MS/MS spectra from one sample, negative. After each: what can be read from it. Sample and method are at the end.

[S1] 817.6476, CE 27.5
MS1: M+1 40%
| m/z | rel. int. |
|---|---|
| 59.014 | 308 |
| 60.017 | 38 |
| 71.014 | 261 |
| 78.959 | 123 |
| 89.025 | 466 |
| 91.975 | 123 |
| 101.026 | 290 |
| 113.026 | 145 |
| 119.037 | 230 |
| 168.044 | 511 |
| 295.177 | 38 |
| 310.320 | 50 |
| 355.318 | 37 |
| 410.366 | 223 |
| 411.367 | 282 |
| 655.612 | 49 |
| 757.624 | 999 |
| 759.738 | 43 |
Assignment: sphingomyelin; SM 39:1;O2; C44H89N2O6P; [M+HCOO]-. Retention 14.0 min.
Fragment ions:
  m/z 757.624 C43H86N2O6P- (C2H4O2 lost)
  m/z 411.367 C29H47O-
  m/z 410.366 C25H48NO3-
  m/z 168.044 C4H11NO4P-
  m/z 119.037 C4H7O4-
  m/z 113.026 C5H5O3-
  m/z 101.026 C4H5O3-
  m/z 89.025 C3H5O3-
  m/z 78.959 O3P-
  m/z 71.014 C3H3O2-
  m/z 59.014 C2H3O2-

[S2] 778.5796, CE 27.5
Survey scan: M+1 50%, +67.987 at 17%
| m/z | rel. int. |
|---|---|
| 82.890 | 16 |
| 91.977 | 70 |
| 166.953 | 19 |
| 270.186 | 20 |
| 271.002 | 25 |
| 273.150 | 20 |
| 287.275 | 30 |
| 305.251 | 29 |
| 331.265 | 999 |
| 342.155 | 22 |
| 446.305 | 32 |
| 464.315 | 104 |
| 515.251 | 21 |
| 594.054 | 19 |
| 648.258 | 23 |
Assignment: [M-H]- of PE O-40:5, C45H82NO7P. Confidence 0.95. Retention 14.0 min.
Fragment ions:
  m/z 464.315 C23H47NO6P-
  m/z 331.265 C22H35O2-

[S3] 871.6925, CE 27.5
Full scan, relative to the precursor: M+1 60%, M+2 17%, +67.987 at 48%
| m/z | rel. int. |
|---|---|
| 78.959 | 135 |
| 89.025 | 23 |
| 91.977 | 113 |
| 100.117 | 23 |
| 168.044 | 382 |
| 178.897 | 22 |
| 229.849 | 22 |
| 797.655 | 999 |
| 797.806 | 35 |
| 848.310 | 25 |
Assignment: Likely formula C47H93N2O6P ([M+CH3COO]-, ion C49H96N2O8P-). Confidence 0.97. Retention 14.7 min.
Fragment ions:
  m/z 797.655 C46H90N2O6P- (C3H6O2 lost)
  m/z 168.044 C4H11NO4P-
  m/z 78.959 O3P-

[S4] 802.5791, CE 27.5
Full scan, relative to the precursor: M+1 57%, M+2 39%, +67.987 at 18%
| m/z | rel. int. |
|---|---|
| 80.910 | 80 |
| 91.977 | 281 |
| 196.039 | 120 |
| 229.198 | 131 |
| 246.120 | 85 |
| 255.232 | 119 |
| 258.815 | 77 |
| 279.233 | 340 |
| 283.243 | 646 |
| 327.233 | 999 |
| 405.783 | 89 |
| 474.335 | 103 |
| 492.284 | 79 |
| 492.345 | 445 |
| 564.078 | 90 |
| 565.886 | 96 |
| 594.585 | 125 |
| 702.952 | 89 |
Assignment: Likely formula C47H82NO7P ([M-H]-, ion C47H81NO7P-). Confidence 0.97. Retention 14.2 min.
Fragment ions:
  m/z 594.585 C38H76NO3-
  m/z 492.345 C25H51NO6P-
  m/z 474.335 C25H49NO5P-
  m/z 283.243 C21H31-
  m/z 279.233 C18H31O2-
  m/z 255.232 C16H31O2-
  m/z 229.198 C17H25-
  m/z 196.039 C5H11NO5P-

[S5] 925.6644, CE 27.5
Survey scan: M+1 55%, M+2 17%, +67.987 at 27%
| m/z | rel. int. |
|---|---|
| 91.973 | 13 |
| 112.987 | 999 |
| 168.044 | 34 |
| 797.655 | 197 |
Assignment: Composition C49H95N2NaO10P-; not identified further. Another ion of the same compound would help confirm this. Confidence 0.98. Retention 14.7 min.

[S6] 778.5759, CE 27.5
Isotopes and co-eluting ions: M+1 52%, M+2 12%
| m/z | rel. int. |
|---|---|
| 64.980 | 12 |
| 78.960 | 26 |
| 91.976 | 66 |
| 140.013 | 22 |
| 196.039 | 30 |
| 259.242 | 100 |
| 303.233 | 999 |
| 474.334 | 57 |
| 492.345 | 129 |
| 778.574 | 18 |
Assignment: Likely formula C45H82NO7P ([M-H]-, ion C45H81NO7P-). Confidence 0.99. Retention 14.7 min.
Fragment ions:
  m/z 778.574 C45H81NO7P- (precursor)
  m/z 492.345 C25H51NO6P-
  m/z 474.334 C25H49NO5P-
  m/z 303.233 C20H31O2-
  m/z 259.242 C19H31-

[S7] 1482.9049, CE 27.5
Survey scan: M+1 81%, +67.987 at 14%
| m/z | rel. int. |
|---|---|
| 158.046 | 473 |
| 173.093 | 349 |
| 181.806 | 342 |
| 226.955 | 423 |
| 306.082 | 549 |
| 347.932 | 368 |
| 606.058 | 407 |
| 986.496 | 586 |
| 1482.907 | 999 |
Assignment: Unassigned. Retention 15.2 min.

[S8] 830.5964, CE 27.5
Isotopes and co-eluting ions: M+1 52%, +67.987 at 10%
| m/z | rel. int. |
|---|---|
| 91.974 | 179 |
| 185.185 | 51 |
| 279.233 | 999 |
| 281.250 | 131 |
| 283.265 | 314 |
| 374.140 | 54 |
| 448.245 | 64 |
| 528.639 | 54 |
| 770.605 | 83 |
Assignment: Composition C45H85NO10P-; not identified further. Class: Glycerophospholipids. Confidence 0.98. Retention 13.9 min.
Fragment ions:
  m/z 283.265 C18H35O2-
  m/z 281.250 C18H33O2-
  m/z 279.233 C18H31O2-

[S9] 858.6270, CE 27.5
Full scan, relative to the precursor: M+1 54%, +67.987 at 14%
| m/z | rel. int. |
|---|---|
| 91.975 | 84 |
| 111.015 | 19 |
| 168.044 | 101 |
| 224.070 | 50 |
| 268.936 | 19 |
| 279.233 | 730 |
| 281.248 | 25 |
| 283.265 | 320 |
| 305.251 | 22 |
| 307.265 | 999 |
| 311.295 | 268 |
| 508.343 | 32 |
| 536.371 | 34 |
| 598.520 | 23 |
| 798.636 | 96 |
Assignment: [M+HCOO]- of PC 38:2, C46H88NO8P. Confidence 0.94. Retention 14.0 min.
Fragment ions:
  m/z 311.295 C20H39O2-
  m/z 307.265 C20H35O2-
  m/z 283.265 C18H35O2-
  m/z 279.233 C18H31O2-
  m/z 224.070 C7H15NO5P-
  m/z 168.044 C4H11NO4P-

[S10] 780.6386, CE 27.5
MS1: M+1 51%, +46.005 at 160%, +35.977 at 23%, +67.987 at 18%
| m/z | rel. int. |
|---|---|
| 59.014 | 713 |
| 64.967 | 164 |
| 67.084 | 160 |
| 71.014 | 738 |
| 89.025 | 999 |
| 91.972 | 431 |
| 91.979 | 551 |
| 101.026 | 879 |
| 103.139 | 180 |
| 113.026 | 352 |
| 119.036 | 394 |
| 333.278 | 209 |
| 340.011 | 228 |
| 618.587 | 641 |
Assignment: Likely formula C46H87NO8 ([M-H]-, ion C46H86NO8-). Confidence 0.96. Retention 13.9 min.
Fragment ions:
  m/z 618.587 C40H76NO3-
  m/z 119.036 C4H7O4-
  m/z 101.026 C4H5O3-
  m/z 89.025 C3H5O3-
  m/z 71.014 C3H3O2-
  m/z 59.014 C2H3O2-

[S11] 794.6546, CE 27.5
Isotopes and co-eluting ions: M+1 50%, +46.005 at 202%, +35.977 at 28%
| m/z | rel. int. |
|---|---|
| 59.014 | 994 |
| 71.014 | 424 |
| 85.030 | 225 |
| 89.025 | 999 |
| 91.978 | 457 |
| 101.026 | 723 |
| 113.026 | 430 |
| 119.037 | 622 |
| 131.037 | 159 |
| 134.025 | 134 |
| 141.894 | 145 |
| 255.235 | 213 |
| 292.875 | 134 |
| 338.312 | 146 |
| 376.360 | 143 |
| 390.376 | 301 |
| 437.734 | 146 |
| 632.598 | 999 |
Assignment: [M-H]- of HexCer 41:2;O2, C47H89NO8. Confidence 0.94. Retention 14.3 min.
Fragment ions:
  m/z 632.598 C41H78NO3-
  m/z 390.376 C26H48NO-
  m/z 376.360 C25H46NO-
  m/z 255.235 C16H31O2-
  m/z 134.025 C7H4NO2-
  m/z 131.037 C5H7O4-
  m/z 119.037 C4H7O4-
  m/z 113.026 C5H5O3-
  m/z 101.026 C4H5O3-
  m/z 89.025 C3H5O3-
  m/z 85.030 C4H5O2-
  m/z 71.014 C3H3O2-
  m/z 59.014 C2H3O2-

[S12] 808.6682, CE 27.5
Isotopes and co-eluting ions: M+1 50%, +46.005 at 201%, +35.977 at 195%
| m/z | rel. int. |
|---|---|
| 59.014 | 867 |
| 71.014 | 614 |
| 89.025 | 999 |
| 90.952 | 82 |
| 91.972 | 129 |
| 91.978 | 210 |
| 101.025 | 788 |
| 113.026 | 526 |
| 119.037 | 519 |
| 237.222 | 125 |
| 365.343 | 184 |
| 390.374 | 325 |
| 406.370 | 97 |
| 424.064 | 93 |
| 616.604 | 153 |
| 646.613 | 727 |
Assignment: Likely formula C48H91NO8 ([M-H]-, ion C48H90NO8-). Confidence 0.93. Retention 15.1 min.
Fragment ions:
  m/z 646.613 C42H80NO3-
  m/z 616.604 C41H78NO2-
  m/z 406.370 C26H48NO2-
  m/z 390.374 C26H48NO-
  m/z 365.343 C24H45O2-
  m/z 237.222 C16H29O-
  m/z 119.037 C4H7O4-
  m/z 113.026 C5H5O3-
  m/z 101.025 C4H5O3-
  m/z 89.025 C3H5O3-
  m/z 71.014 C3H3O2-
  m/z 59.014 C2H3O2-

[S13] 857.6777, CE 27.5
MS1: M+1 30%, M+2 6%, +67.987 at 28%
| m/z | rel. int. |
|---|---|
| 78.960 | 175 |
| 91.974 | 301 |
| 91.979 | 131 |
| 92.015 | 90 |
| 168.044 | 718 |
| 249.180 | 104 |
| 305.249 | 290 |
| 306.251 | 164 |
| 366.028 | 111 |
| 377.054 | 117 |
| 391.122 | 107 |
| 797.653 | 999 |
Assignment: Fragments are those of a sphingomyelin. Mass fits SM 42:2;O2, C47H93N2O6P, as [M+HCOO]-. Only the total of carbons and double bonds is known. Retention 13.9 min.
Fragment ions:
  m/z 797.653 C46H90N2O6P- (C2H4O2 lost)
  m/z 305.249 C20H33O2-
  m/z 168.044 C4H11NO4P-
  m/z 78.960 O3P-

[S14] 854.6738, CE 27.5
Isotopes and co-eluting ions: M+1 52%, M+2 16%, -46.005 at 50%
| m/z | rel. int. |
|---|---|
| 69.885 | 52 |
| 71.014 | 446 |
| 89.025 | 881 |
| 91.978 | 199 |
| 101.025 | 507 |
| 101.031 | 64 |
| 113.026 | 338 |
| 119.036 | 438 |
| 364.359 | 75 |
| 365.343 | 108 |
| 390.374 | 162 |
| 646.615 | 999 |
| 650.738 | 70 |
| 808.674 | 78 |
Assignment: Composition C49H92NO10-; not identified further. Confidence 0.99. Retention 15.1 min.
Fragment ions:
  m/z 808.674 C48H90NO8- (CH2O2 lost)
  m/z 646.615 C42H80NO3-
  m/z 390.374 C26H48NO-
  m/z 365.343 C24H45O2-
  m/z 364.359 C24H46NO-
  m/z 119.036 C4H7O4-
  m/z 113.026 C5H5O3-
  m/z 101.025 C4H5O3-
  m/z 89.025 C3H5O3-
  m/z 71.014 C3H3O2-

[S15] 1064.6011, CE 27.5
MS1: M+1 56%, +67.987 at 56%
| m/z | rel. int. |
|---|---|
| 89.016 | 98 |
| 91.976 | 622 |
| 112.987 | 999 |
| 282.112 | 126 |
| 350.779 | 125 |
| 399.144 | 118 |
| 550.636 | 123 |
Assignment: Unknown. Retention 15.0 min.

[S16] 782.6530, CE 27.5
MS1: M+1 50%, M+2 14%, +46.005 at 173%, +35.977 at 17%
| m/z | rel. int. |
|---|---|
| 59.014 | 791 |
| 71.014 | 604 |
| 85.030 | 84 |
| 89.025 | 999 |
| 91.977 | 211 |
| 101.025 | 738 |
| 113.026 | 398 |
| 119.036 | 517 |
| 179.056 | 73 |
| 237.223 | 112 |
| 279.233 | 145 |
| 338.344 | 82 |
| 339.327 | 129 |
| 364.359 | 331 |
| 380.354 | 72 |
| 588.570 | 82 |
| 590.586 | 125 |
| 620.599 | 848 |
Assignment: [M-H]- of HexCer 40:1;O2, C46H89NO8. Confidence 0.90. Retention 15.3 min.
Fragment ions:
  m/z 620.599 C40H78NO3-
  m/z 590.586 C39H76NO2-
  m/z 588.570 C39H74NO2-
  m/z 380.354 C24H46NO2-
  m/z 364.359 C24H46NO-
  m/z 339.327 C22H43O2-
  m/z 338.344 C22H44NO-
  m/z 279.233 C18H31O2-
  m/z 237.223 C16H29O-
  m/z 179.056 C6H11O6-
  m/z 119.036 C4H7O4-
  m/z 113.026 C5H5O3-
  m/z 101.025 C4H5O3-
  m/z 89.025 C3H5O3-
  m/z 85.030 C4H5O2-
  m/z 71.014 C3H3O2-
  m/z 59.014 C2H3O2-

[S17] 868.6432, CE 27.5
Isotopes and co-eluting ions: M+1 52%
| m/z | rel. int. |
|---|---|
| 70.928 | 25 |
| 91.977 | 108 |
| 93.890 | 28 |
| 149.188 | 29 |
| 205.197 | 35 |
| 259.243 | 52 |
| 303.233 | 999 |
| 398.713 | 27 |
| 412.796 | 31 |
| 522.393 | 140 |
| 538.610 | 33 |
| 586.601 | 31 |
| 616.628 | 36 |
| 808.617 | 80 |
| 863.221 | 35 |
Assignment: Unassigned. Retention 14.7 min.

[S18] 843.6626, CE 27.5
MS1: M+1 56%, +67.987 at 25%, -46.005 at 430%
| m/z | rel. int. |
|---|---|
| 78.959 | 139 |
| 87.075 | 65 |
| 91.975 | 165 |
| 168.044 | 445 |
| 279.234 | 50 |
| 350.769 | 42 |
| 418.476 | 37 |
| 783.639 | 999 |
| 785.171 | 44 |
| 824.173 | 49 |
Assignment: Fragments are those of a sphingomyelin. Mass fits SM 41:2;O2, C46H91N2O6P, as [M+HCOO]-. Only the total of carbons and double bonds is known. Retention 14.7 min.
Fragment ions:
  m/z 783.639 C45H88N2O6P- (C2H4O2 lost)
  m/z 279.234 C18H31O2-
  m/z 168.044 C4H11NO4P-
  m/z 78.959 O3P-

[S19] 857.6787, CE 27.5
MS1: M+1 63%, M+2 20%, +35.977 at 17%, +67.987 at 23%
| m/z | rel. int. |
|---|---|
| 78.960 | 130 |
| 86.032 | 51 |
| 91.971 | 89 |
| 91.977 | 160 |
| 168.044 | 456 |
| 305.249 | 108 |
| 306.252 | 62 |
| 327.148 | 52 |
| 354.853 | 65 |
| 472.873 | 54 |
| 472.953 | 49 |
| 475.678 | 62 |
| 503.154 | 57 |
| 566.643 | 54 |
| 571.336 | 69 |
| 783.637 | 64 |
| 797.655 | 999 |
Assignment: Lipid: SM 42:2;O2 (C47H93N2O6P, [M+HCOO]-). Retention 14.5 min.
Fragment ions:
  m/z 797.655 C46H90N2O6P- (C2H4O2 lost)
  m/z 783.637 C45H88N2O6P- (C3H6O2 lost)
  m/z 305.249 C20H33O2-
  m/z 168.044 C4H11NO4P-
  m/z 78.960 O3P-

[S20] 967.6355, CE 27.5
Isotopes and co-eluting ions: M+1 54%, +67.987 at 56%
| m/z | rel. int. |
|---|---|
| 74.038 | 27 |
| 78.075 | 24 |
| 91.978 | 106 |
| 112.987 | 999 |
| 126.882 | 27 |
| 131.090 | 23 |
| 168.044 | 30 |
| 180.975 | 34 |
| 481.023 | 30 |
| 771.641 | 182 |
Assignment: No annotation. Retention 15.2 min.

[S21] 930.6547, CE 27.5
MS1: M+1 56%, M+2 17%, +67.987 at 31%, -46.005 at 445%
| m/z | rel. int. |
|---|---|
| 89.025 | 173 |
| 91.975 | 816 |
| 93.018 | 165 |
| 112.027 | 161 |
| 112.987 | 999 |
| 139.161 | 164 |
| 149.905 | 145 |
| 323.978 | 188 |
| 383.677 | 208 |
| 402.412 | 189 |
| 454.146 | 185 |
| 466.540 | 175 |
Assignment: Unassigned. Retention 14.1 min.

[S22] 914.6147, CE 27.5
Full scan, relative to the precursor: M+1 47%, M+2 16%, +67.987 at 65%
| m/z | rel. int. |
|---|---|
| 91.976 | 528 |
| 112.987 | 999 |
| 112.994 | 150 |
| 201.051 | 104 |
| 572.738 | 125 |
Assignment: No confident match or formula. Retention 14.4 min.

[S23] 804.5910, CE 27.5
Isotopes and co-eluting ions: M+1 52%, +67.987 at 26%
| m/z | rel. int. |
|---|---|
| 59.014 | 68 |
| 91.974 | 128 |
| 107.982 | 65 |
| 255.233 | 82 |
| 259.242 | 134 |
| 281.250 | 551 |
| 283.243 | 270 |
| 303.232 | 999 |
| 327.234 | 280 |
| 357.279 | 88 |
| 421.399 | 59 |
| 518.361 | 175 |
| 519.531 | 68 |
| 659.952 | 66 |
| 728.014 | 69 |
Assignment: Likely formula C47H84NO7P ([M-H]-, ion C47H83NO7P-). Confidence 0.90. Retention 14.5 min.
Fragment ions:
  m/z 518.361 C27H53NO6P-
  m/z 357.279 C24H37O2-
  m/z 303.232 C20H31O2-
  m/z 283.243 C21H31-
  m/z 281.250 C18H33O2-
  m/z 259.242 C19H31-
  m/z 255.233 C16H31O2-
  m/z 59.014 C2H3O2-

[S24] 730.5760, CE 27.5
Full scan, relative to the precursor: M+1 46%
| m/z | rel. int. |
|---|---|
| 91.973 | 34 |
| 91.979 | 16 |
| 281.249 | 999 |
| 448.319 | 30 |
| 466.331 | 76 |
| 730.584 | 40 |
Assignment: Likely formula C41H82NO7P ([M-H]-, ion C41H81NO7P-). Confidence 0.99. Retention 14.8 min.
Fragment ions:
  m/z 730.584 C41H81NO7P- (precursor)
  m/z 466.331 C23H49NO6P-
  m/z 281.249 C18H33O2-

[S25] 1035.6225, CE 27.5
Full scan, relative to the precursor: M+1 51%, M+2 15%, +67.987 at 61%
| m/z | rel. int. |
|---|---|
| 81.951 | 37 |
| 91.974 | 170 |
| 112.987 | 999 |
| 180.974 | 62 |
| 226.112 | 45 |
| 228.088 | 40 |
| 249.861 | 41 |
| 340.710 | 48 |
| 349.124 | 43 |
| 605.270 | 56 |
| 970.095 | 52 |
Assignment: Unassigned. Retention 15.2 min.

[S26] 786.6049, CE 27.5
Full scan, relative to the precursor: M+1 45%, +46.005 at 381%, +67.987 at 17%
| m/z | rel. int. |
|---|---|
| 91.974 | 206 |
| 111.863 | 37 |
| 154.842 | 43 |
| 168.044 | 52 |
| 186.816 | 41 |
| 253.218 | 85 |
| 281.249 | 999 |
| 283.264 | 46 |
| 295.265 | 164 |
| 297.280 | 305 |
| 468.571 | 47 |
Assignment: No annotation. Retention 14.1 min.

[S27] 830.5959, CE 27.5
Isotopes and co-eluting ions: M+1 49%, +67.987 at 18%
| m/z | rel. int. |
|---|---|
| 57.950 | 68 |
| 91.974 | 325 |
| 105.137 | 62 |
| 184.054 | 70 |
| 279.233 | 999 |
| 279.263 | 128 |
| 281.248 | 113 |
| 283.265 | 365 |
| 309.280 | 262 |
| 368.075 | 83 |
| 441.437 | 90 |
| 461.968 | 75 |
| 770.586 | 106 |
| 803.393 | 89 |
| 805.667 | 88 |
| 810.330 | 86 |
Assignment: Composition C45H85NO10P-; not identified further. Class: Glycerophospholipids. Confidence 0.98. Retention 14.4 min.
Fragment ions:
  m/z 309.280 C20H37O2-
  m/z 283.265 C18H35O2-
  m/z 281.248 C18H33O2-
  m/z 279.233 C18H31O2-

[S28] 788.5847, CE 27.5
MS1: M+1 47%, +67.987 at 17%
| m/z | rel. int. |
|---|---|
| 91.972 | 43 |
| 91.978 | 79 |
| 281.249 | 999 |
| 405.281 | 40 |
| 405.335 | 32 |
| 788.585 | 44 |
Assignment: Not annotated. Retention 14.0 min.

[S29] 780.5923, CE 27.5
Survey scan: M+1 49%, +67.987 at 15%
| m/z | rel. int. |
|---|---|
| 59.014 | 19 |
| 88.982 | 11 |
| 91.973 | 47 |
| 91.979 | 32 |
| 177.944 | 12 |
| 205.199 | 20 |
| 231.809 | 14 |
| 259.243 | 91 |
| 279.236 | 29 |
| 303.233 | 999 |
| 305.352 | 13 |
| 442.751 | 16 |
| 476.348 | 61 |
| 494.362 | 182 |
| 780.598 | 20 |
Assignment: Likely formula C45H84NO7P ([M-H]-, ion C45H83NO7P-). Class: Glycerophospholipids. Confidence 0.99. Retention 15.1 min.
Fragment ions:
  m/z 780.598 C45H83NO7P- (precursor)
  m/z 494.362 C25H53NO6P-
  m/z 303.233 C20H31O2-
  m/z 259.243 C19H31-

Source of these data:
Species: Mus musculus
MS platform: Thermo Q Exactive Orbitrap
Medium: linoleic acid-enriched diet
Treatment: vehicle
Material: blood plasma
Sample metadata: diet: LA
Study: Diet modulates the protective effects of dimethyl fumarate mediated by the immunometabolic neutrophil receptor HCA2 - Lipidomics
